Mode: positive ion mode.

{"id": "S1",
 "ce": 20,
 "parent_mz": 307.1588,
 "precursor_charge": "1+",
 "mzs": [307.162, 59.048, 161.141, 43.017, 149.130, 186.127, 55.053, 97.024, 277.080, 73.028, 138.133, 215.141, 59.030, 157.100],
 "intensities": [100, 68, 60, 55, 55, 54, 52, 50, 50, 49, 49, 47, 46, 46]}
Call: Composition C14H24N2NaO4+; not identified further. Class: Carboxylic acids and derivatives. This ion alone may not settle the call. (p = 0.94). Retention 9.6 min.

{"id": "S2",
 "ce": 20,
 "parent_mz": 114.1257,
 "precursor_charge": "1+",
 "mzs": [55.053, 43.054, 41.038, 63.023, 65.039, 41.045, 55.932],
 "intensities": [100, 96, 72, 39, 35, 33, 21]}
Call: Fragment formulas: 55.053 C4H7+, 43.054 C3H7+, 41.038 C3H5+. Composition C7H16N+; not identified further. (p = 0.98). Retention 9.8 min.

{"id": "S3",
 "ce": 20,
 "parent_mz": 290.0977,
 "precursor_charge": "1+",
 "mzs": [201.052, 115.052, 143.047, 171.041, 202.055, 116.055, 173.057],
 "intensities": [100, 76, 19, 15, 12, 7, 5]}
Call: Peaks explained: 201.052 C12H9O3+, 115.052 C9H7+. Composition C15H16NO5+; not identified further. Class: Carboxylic acids and derivatives. (p = 0.97). Retention 9.8 min.

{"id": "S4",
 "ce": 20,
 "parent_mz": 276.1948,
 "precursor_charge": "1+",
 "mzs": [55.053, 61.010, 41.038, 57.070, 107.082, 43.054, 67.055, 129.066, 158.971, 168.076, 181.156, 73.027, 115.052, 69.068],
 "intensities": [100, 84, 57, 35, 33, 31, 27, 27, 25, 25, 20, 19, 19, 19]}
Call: Composition C17H26NO2+; not identified further. This ion alone may not settle the call. (p = 0.93). Retention 9.9 min.

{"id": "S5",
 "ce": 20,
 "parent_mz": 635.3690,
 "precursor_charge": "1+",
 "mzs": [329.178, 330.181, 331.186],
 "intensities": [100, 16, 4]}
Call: No confident match or formula. Retention 10.0 min.

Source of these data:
Organism or sample type: Homo sapiens
MS platform: Bruker TIMS tof MS
Preparation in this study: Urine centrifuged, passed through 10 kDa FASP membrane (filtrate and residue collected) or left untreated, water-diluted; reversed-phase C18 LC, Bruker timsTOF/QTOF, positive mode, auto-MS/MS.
Extract: untreated raw urine
Material: urine
Run details: sample source: Urine; factor: Metabolite peak Area; chromatography: Reversed phase; Bruker Intensity Solo 1.8 C18-2 (2.1 × 100 mm 1.8 μm 90 Å)
Project: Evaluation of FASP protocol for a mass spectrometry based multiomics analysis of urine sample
